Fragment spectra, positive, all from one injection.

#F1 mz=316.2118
102.091 <1000> C5H12NO+
316.211 <584> C16H30NO5+ precursor
149.060 <383> C9H9O2+ loss of C7H21NO3
123.117 <249> C9H15+ loss of C7H15NO5
85.028 <97> C4H5O2+
105.034 <91> C7H5O+
62.060 <91> C2H8NO+
150.063 <52>
232.929 <45>
81.070 <43> C6H9+
Annotation: Ion C16H30NO5+, likely [M+H]+ of C16H29NO5; structure open. Confidence 0.87. Retention time: 2.0 min.
Structure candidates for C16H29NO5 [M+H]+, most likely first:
  COC(=O)CCC(=O)OCCN1C(C)(C)CC(O)CC1(C)C, p=0.21
  COC(=O)CCC(=O)OC1CC(C)(C)N(CCO)C(C)(C)C1 (in silico), p=0.06
  other, p=0.73

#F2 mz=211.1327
99.044 <1000> C5H7O2+ loss of C7H12O
95.049 <358> C6H7O+ loss of C6H12O2
84.960 <289>
80.948 <279>
169.122 <163> C10H17O2+ loss of C2H2O
149.060 <142> C9H9O2+ loss of C3H10O
59.050 <129> C3H7O+ loss of C9H12O2
89.060 <127>
109.065 <111> C7H9O+ loss of C5H10O2
151.040 <104>
Annotation: The ion is C12H19O3+. Confidence 0.97. Retention time: 2.0 min.
Structure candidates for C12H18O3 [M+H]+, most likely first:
  2-ethoxyethyl bicyclo[2.2.1]hept-5-ene-2-carboxylate, CCOCCOC(=O)C1CC2C=CC1C2, p=0.13
  Salinilactone H, CCC(C)CCC(=O)C12CC1COC2=O, p=0.09
  Violapyrone J, CCC(C)CCc1cc(O)c(C)c(=O)o1, p=0.06
  other, p=0.72

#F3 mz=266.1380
85.028 <1000> C4H5O2+ loss of C10H15NO2
266.138 <292> C14H20NO4+ precursor
207.065 <174> C11H11O4+ loss of C3H9N
237.908 <61>
Annotation: The ion is C14H20NO4+. Confidence 1.00. Retention time: 2.0 min.

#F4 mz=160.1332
114.128 <1000> C7H16N+ loss of CH2O2
113.964 <340>
131.974 <218>
72.937 <52>
90.948 <47>
137.987 <45>
115.131 <44>
160.133 <40> C8H18NO2+ precursor
Annotation: The ion is C8H18NO2+. Confidence 1.00. Retention time: 2.1 min.

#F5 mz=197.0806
151.039 <1000> C8H7O3+ loss of C2H6O
174.985 <490>
179.070 <283> C10H11O3+ loss of H2O
73.029 <281> C3H5O2+ loss of C7H8O2
126.955 <72>
125.060 <70> C7H9O2+ loss of C3H4O2
179.155 <68>
113.964 <64>
149.962 <61>
93.070 <59> C7H9+ loss of C3H4O4
Annotation: Ion C10H13O4+, likely [M+H]+ of C10H12O4; structure open. Confidence 0.93. Retention time: 2.1 min.
Structure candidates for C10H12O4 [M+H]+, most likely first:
  beta-Hydroxypropiovanillone, COc1cc(C(=O)CCO)ccc1O, p=0.19
  other, p=0.81

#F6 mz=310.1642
85.028 <1000> C4H5O2+
310.164 <383> C16H24NO5+ precursor
121.065 <287> C8H9O+ loss of C8H15NO4
251.091 <68> C13H15O5+ loss of C3H9N
Annotation: The ion is C16H24NO5+. Confidence 0.99. Retention time: 2.1 min.

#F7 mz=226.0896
162.091 <1000> C10H12NO+ loss of CH4OS
91.054 <131> C7H7+ loss of C4H9NO2S
90.037 <118> C3H8NS+ loss of C8H8O2
108.048 <89> C3H10NOS+ loss of C8H6O
163.095 <54>
90.977 <48>
Annotation: Ion C11H16NO2S+, likely [M+H]+ of C11H15NO2S; structure open. Confidence 0.97. Retention time: 2.1 min.
Structure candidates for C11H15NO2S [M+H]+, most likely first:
  CS(=O)CCNC(=O)Cc1ccccc1 (in silico), p=0.20
  other, p=0.80

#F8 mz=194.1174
194.117 <1000> C11H16NO2+ precursor
91.054 <594> C7H7+ loss of C4H9NO2
135.044 <544> C8H7O2+ loss of C3H9N
76.039 <409> C2H6NO2+ loss of C9H10
58.066 <160> C3H8N+ loss of C8H8O2
89.060 <34>
107.049 <27> C7H7O+ loss of C4H9NO
92.057 <25>
Annotation: The ion is C11H16NO2+. Confidence 1.00. Retention time: 2.1 min.

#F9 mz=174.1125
86.096 <1000> C5H12N+ loss of C3H4O3
128.107 <442> C7H14NO+ loss of CH2O2
130.040 <357>
150.014 <342>
122.019 <234>
72.081 <204> C4H10N+ loss of C4H6O3
132.102 <193> C6H14NO2+ loss of C2H2O
151.937 <172>
174.113 <127> C8H16NO3+ precursor
87.044 <122> C4H7O2+ loss of C4H9NO
Annotation: Ion C8H16NO3+, likely [M+H]+ of C8H15NO3; structure open. Confidence 0.96. Retention time: 2.2 min.
Structure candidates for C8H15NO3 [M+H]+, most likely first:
  N-acetyl-l-leucine, CC(=O)NC(CC(C)C)C(=O)O, p=0.19
  N-Acetyl-allo-isoleucine, CCC(C)C(NC(C)=O)C(=O)O, p=0.12
  N-acetyl-d-norleucine, CCCCC(NC(C)=O)C(=O)O, p=0.10
  other, p=0.59

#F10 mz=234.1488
234.149 <1000> C14H20NO2+ precursor
192.138 <276> C12H18NO+ loss of C2H2O
216.139 <250> C14H18NO+ loss of H2O
148.075 <233> C9H10NO+ loss of C5H10O
210.951 <210>
176.107 <192> C11H14NO+ loss of C3H6O
84.960 <185>
113.964 <156>
228.961 <139>
131.974 <80>
Annotation: The ion is C14H20NO2+. Confidence 0.98. Retention time: 2.2 min.

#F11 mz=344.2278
89.060 <1000> C4H9O2+ from *CCOCCO
133.086 <682> C6H13O3+ from *CCOCCOCCO
327.201 <260> C14H31O8+ loss of NH3
177.111 <128> C8H17O4+ from *CCOCCOCCOCCO
232.929 <51>
Annotation: C14H30O8, seen as [M+NH4]+; assigned to heptaethylene glycol, OCCOCCOCCOCCOCCOCCOCCO. Likely class: Organooxygen compounds. Confidence 0.96. Retention time: 2.2 min.
Structure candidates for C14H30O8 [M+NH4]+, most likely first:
  heptaethylene glycol, OCCOCCOCCOCCOCCOCCOCCO, p=0.96
  other, p=0.04

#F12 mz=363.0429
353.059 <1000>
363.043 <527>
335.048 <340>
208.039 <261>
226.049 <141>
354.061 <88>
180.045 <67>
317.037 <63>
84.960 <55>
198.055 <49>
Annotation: No confident match or formula. Retention time: 2.3 min.

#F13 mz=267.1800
59.050 <1000> C3H7O+
57.034 <267> C3H5O+
117.091 <207> C6H13O2+ loss of C6H14O4
75.044 <149> C3H7O2+ loss of C9H20O4
133.086 <67> C6H13O3+ loss of C6H14O3
89.060 <54> C4H9O2+ loss of C8H18O4
Annotation: Ion C12H27O6+, likely [M+H]+ of C12H26O6; structure open. Confidence 0.99. Retention time: 2.4 min.
Structure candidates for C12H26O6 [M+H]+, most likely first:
  3-[2-[2-(2-hydroxypropoxy)propoxy]propoxy]propane-1,2-diol, CC(O)COC(C)COC(C)COCC(O)CO, p=0.16
  CC(CO)OCC(C)OCC(C)OCC(O)CO, p=0.12
  OCCCOCCCOCCCOCC(O)CO (in silico), p=0.07
  CC(O)COC(CO)COC(C)COC(C)CO (in silico), p=0.03
  other, p=0.62

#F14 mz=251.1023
146.060 <1000> C9H8NO+ loss of C3H7NO3
174.055 <640> C10H8NO2+ loss of C2H7NO2
88.039 <482> C3H6NO2+ loss of C9H9NO2
94.065 <479> C6H8N+ from *c1ccccc1N
158.045 <342> C6H8NO4+ from *C(=O)CC(NC(C)=O)C(=O)O
192.065 <283> C10H10NO3+ from *C(CC(=O)c1ccccc1N)C(=O)O
130.050 <227> C5H8NO3+ from *CC(NC(C)=O)C(=O)O
70.029 <140> C3H4NO+ loss of C9H11NO3
150.055 <118> C8H8NO2+ loss of C4H7NO2
120.044 <115> C7H6NO+ from *C(=O)c1ccccc1N
Annotation: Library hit: C(C(=O)c1ccccc1N)C(NC(C)=O)C(=O)O; C12H14N2O4; [M+H]+. Retention time: 2.5 min.

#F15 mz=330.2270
116.107 <1000> C6H14NO+
330.227 <432> C17H32NO5+ precursor
123.117 <252> C9H15+
76.076 <102> C3H10NO+
81.070 <87> C6H9+
115.039 <52> C5H7O3+
84.081 <43> C5H10N+
Annotation: Ion C17H32NO5+, likely [M+H]+ of C17H31NO5; structure open. Likely class: Fatty Acyls. Confidence 0.97. Retention time: 2.6 min.
Structure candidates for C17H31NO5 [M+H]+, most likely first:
  COCCN1C(C)(C)CC(OC(=O)CCCC(=O)O)CC1(C)C (in silico), p=0.09
  COCCN1C(C)(C)CC(OC(=O)CCC(=O)OC)CC1(C)C (in silico), p=0.06
  other, p=0.85

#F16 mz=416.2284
216.123 <1000> C10H18NO4+
202.107 <887> C9H16NO4+
416.228 <697> C20H34NO8+ precursor
123.117 <519> C9H15+
89.060 <426> C4H9O2+
159.065 <269> C7H11O4+
133.086 <217> C6H13O3+
145.049 <157> C6H9O4+
81.070 <150> C6H9+
84.081 <133> C5H10N+
Annotation: Ion C20H34NO8+, likely [M+H]+ of C20H33NO8; structure open. Confidence 0.96. Retention time: 2.6 min.

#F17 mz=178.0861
132.081 <1000> C9H10N+ loss of CH2O2
178.086 <130> C10H12NO2+ precursor
119.049 <61> C8H7O+ loss of C2H5NO
133.084 <47>
Annotation: Ion C10H12NO2+, likely [M+H]+ of C10H11NO2; structure open. Confidence 0.95. Retention time: 2.7 min.
Structure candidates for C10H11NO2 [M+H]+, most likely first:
  1,2,3,4-Tetrahydroisoquinoline-3-carboxylic acid, O=C(O)C1Cc2ccccc2CN1, p=0.12
  O=C(O)C1NCCc2ccccc21, p=0.03
  other, p=0.85

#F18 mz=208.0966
120.081 <1000> C8H10N+ phenylalanine immonium
84.960 <304>
166.086 <236> C9H12NO2+ loss of C2H2O
143.997 <143>
162.091 <111> C10H12NO+ loss of CH2O2
102.970 <76>
149.060 <50> C9H9O2+ from *C(Cc1ccccc1)C(=O)O
125.986 <44>
Annotation: C11H13NO3, seen as [M+H]+; assigned to N-acetylphenylalanine, CC(=O)NC(Cc1ccccc1)C(=O)O. Confidence 0.93. Retention time: 2.7 min.
Structure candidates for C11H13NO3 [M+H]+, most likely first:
  N-acetylphenylalanine, CC(=O)NC(Cc1ccccc1)C(=O)O, p=0.93
  other, p=0.07

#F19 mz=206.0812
188.071 <1000> C11H10NO2+ loss of H2O
160.076 <992> C10H10NO+ loss of CH2O2
118.065 <875> C8H8N+ from *c1c[nH]c2ccccc12
146.060 <696> C9H8NO+ loss of C2H4O2
130.065 <622> C9H8N+ indolylmethyl (quinolinium)
206.081 <522> C11H12NO3+ precursor
170.060 <360> C11H8NO+ loss of 2 H2O
132.081 <162> C9H10N+ from *Cc1c[nH]c2ccccc12
144.081 <150> C10H10N+ loss of CH2O3
189.074 <51>
Annotation: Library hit: Indolelactic acid; C11H11NO3; [M+H]+; c12ccccc1c(CC(O)C(=O)O)c[nH]2. Retention time: 2.8 min.

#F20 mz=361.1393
273.123 <1000> C15H17N2O3+ loss of C3H4O3
301.118 <668> C16H17N2O4+ loss of C2H4O2
361.139 <481> C18H21N2O6+ precursor
255.113 <400> C15H15N2O2+ loss of C3H6O4
283.107 <389> C16H15N2O3+ loss of C2H6O3
227.119 <221> C14H15N2O+ loss of C4H6O5
343.128 <196> C18H19N2O5+ loss of H2O
201.123 <118>
333.143 <108> C17H21N2O5+ loss of CO
86.097 <106> C5H12N+
Annotation: Ion C18H21N2O6+, likely [M+H]+ of C18H20N2O6; structure open. Confidence 0.94. Retention time: 2.9 min.
Structure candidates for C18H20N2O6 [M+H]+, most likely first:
  CC1=C(CCC(=O)O)C(=Cc2[nH]c(C=O)c(C)c2CCC(=O)O)NC1=O (in silico), p=0.09
  Cc1c(-c2[nH]c(C=O)c(CCC(=O)O)c2C)[nH]c(C=O)c1CCC(=O)O (in silico), p=0.03
  Cc1c(C=O)[nH]c(-c2[nH]c(C=O)c(C)c2CCC(=O)O)c1CCC(=O)O (in silico), p=0.03
  other, p=0.85

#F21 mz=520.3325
89.060 <1000> C4H9O2+ from *CCOCCO
133.086 <619> C6H13O3+ from *CCOCCOCCO
177.112 <166> C8H17O4+ from *CCOCCOCCOCCO
87.044 <88> C4H7O2+
503.305 <51> C22H47O12+ loss of NH3
Annotation: undecaethylene glycol, C22H46O12, [M+NH4]+, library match (level 2). SMILES OCCOCCOCCOCCOCCOCCOCCOCCOCCOCCOCCO A positional isomer or stereoisomer could give the same spectrum. Retention time: 2.9 min.

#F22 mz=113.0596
113.060 <1000> C6H9O2+ precursor
69.034 <687> C4H5O+ loss of C2H4O
72.937 <184>
90.948 <99>
96.081 <55>
89.002 <42>
108.958 <30>
98.007 <28>
Annotation: The ion is C6H9O2+. Confidence 0.98. Retention time: 2.9 min.
Structure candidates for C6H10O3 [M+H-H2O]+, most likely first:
  (Hydroxyethyl)methacrylate, C=C(C)C(=O)OCCO, p=0.46
  other, p=0.54

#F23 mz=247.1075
188.071 <1000> C11H10NO2+ from *C(Cc1c[nH]c2ccccc12)C(=O)O
159.092 <936> C10H11N2+ tryptophan immonium
201.102 <645> C12H13N2O+ loss of CH2O2
130.065 <324> C9H8N+ indolylmethyl (quinolinium)
146.060 <225> C9H8NO+ loss of C4H7NO2
205.097 <166> C11H13N2O2+ loss of C2H2O
187.087 <137> C11H11N2O+ loss of C2H4O2
170.060 <112> C11H8NO+ loss of C2H7NO2
132.081 <100> C9H10N+ from *Cc1c[nH]c2ccccc12
189.074 <81>
Annotation: Neutral formula C13H14N2O3 ([M+H]+); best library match N-Acetyltryptophan, SMILES OC(=O)C(Cc1c[nH]c2ccccc12)NC(C)=O. Retention time: 2.9 min.

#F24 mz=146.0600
118.065 <1000> C8H8N+ loss of CO
146.060 <379> C9H8NO+ precursor
122.019 <170>
123.964 <76>
121.966 <54>
91.054 <44> C7H7+ loss of C2HNO
84.960 <41>
Annotation: The ion is C9H8NO+. Possibly formed in the source. Confidence 1.00. Retention time: 3.0 min.

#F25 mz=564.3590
89.060 <1000> C4H9O2+ from *CCOCCO
133.086 <609> C6H13O3+ from *CCOCCOCCO
177.112 <156> C8H17O4+ from *CCOCCOCCOCCO
87.044 <109> C4H7O2+
Annotation: Putatively dodecaethylene glycol (C24H50O13, [M+NH4]+): OCCOCCOCCOCCOCCOCCOCCOCCOCCOCCOCCOCCO. Retention time: 3.0 min.

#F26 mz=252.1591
252.159 <1000> C14H22NO3+ precursor
234.149 <542> C14H20NO2+ loss of H2O
206.154 <521> C13H20NO+ loss of CH2O2
59.050 <158> C3H7O+ loss of C11H15NO2
116.070 <74> C5H10NO2+ loss of C9H12O
70.065 <29> C4H8N+ loss of C10H14O3
210.951 <29>
207.156 <23>
Annotation: Ion C14H22NO3+, likely [M+H]+ of C14H21NO3; structure open. Confidence 0.90. Retention time: 3.0 min.
Structure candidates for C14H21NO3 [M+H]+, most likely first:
  CC(C)CC(NCCc1ccc(O)cc1)C(=O)O, p=0.10
  8-(5-hydroxy-6-methyl-2-pyridinyl)octanoic acid, Cc1nc(CCCCCCCC(=O)O)ccc1O, p=0.06
  2-[(2-hydroxy-2-phenylethyl)amino]-4-methylpentanoic acid, CC(C)CC(NCC(O)c1ccccc1)C(=O)O, p=0.05
  other, p=0.79

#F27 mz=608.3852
89.060 <1000> C4H9O2+
133.086 <584> C6H13O3+
177.112 <151> C8H17O4+
87.044 <127> C4H7O2+
Annotation: C26H54O14, [M+NH4]+: HO-PEG13-OH or an isomer (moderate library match). OCCOCCOCCOCCOCCOCCOCCOCCOCCOCCOCCOCCOCCO. Retention time: 3.1 min.

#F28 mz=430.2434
216.123 <1000> C10H18NO4+
123.117 <260> C9H15+
430.243 <259> C21H36NO8+ precursor
159.065 <249> C7H11O4+
115.039 <115> C5H7O3+
81.070 <82> C6H9+
102.091 <75> C5H12NO+
84.081 <67> C5H10N+
217.127 <61>
99.044 <49> C5H7O2+
Annotation: The ion is C21H36NO8+. Likely class: Carboxylic acids and derivatives. Confidence 0.99. Retention time: 3.1 min.

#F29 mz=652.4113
89.060 <1000> C4H9O2+
133.086 <599> C6H13O3+
177.112 <172> C8H17O4+
87.044 <134> C4H7O2+
447.348 <40>
Annotation: C28H58O15, [M+NH4]+: HO-PEG14-OH or an isomer (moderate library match). OCCOCCOCCOCCOCCOCCOCCOCCOCCOCCOCCOCCOCCOCCO. Retention time: 3.1 min.

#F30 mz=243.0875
243.088 <1000> C12H11N4O2+ precursor
216.077 <142> C11H10N3O2+ loss of HCN
172.087 <116> C10H10N3+ loss of C2HNO2
200.082 <26> C11H10N3O+ loss of HNCO
102.091 <12>
218.092 <10>
197.012 <10>
198.067 <8> C11H8N3O+ loss of CH3NO
151.852 <7>
123.080 <7>
Annotation: C12H10N4O2, seen as [M+H]+; assigned to lumichrome, Cc1cc2nc3[nH]c(=O)[nH]c(=O)c3nc2cc1C. Confidence 0.93. Retention time: 3.2 min.
Structure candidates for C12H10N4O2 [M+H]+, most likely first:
  lumichrome, Cc1cc2nc3[nH]c(=O)[nH]c(=O)c3nc2cc1C, p=0.93
  other, p=0.07

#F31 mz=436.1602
243.102 <1000> C15H15O3+ loss of C6H11NO6
123.044 <872> C7H7O2+
107.049 <687> C7H7O+
133.065 <417> C9H9O+
308.104 <221> C19H16O4+•
141.018 <207> C6H5O4+
85.028 <160> C4H5O2+
147.044 <148> C9H7O2+
113.023 <107> C5H5O3+
131.034 <87> C5H7O4+
Annotation: Ion C21H26NO9+, likely [M+NH4]+ of C21H22O9; structure open. Likely class: Isoflavonoids. Confidence 0.99. Retention time: 3.3 min.
Structure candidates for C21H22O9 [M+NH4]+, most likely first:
  Equol 7-O-glucuronide, O=C(O)C1OC(Oc2ccc3c(c2)OCC(c2ccc(O)cc2)C3)C(O)C(O)C1O, p=0.27
  Equol 4'-O-glucuronide, O=C(O)C1OC(Oc2ccc(C3COc4cc(O)ccc4C3)cc2)C(O)C(O)C1O, p=0.09
  other, p=0.64

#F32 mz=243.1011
133.065 <1000> C9H9O+ loss of C6H6O2
123.044 <913> C7H7O2+ loss of C8H8O
107.049 <560> C7H7O+ hydroxybenzyl
105.070 <93> C8H9+ loss of C7H6O3
149.060 <44> C9H9O2+ from *C1COc2cc(O)ccc2C1
Annotation: Equol, C15H14O3, [M+H]+, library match (level 2). SMILES Oc1ccc(C2COc3cc(O)ccc3C2)cc1 May be an in-source fragment of F31. Retention time: 3.3 min.

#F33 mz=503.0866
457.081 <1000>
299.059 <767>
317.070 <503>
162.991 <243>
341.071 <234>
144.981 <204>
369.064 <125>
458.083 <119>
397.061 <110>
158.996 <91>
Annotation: No confident match or formula. Retention time: 3.3 min.

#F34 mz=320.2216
320.222 <1000> C19H30NO3+ precursor
163.075 <705> C10H11O2+ loss of C9H19NO
220.133 <618> C13H18NO2+ loss of C6H12O
119.049 <221> C8H7O+
180.102 <198> C10H14NO2+ loss of C9H16O
85.065 <56> C5H9O+
221.137 <52>
123.117 <44> C9H15+ loss of C10H15NO3
184.170 <43> C11H22NO+ loss of C8H8O2
164.079 <39>
Annotation: Ion C19H30NO3+, likely [M+H]+ of C19H29NO3; structure open. Likely class: Benzene and substituted derivatives. Confidence 0.99. Retention time: 3.4 min.
Structure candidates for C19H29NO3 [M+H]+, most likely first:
  Cc1ccc(C(=O)OCCN2C(C)(C)CC(O)CC2(C)C)cc1 (in silico), p=0.15
  other, p=0.85

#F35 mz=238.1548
194.165 <1000> C11H20N3+ loss of CO2
238.156 <425> C12H20N3O2+ precursor
89.060 <164>
136.112 <161> C9H14N+ loss of C3H6N2O2
220.144 <149> C12H18N3O+ loss of H2O
192.149 <84> C11H18N3+ loss of CH2O2
195.169 <63>
Annotation: Ion C12H20N3O2+, likely [M+H]+ of C12H19N3O2; structure open. Confidence 0.88. Retention time: 3.4 min.

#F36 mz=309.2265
59.050 <1000> C3H7O+
117.091 <222> C6H13O2+ loss of C9H20O4
174.148 <156>
177.091 <102>
286.932 <94>
119.049 <44> C8H7O+ loss of C7H26O5
57.034 <43> C3H5O+
Annotation: Ion C15H33O6+, likely [M+H]+ of C15H32O6; structure open. Likely class: Organooxygen compounds. Confidence 0.96. Retention time: 3.4 min.
Structure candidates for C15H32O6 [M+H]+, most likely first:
  PPG (5), CC(O)COC(C)COC(C)COC(C)COC(C)CO, p=0.28
  CC(O)COCC(C)OC(C)COCC(C)OC(C)CO, p=0.08
  CC(O)COC(C)COCC(C)OCC(C)OCC(C)O, p=0.04
  OCCCOCCCOCCCOCCCOCCCO, p=0.03
  other, p=0.57

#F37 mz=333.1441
191.081 <1000> C10H11N2O2+ loss of C7H10O3
255.112 <926> C15H15N2O2+ loss of C2H6O3
149.060 <912> C9H9O2+ loss of C8H12N2O3
135.003 <605> C2H3N2O5+ loss of C15H18
174.092 <518> C11H12NO+ loss of C6H9NO4
216.102 <515> C13H14NO2+ loss of C4H7NO3
333.142 <382> C17H21N2O5+ precursor
301.116 <334>
315.132 <327>
215.118 <294> C13H15N2O+ loss of C4H6O4
Annotation: Ion C17H21N2O5+, likely [M+H]+ of C17H20N2O5; structure open. Confidence 0.89. Retention time: 3.5 min.

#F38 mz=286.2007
85.028 <1000> C4H5O2+
286.201 <463> C15H28NO4+ precursor
60.081 <124> C3H10N+
227.128 <113> C12H19O4+ loss of C3H9N
217.075 <67>
125.096 <61> C8H13O+ loss of C7H15NO3
84.960 <55>
240.910 <54>
199.064 <48>
97.101 <41> C7H13+ loss of C8H15NO4
Annotation: [M+H]+ of CAR 8:1, C15H27NO4 (rule-based lipid annotation). Retention time: 3.5 min.
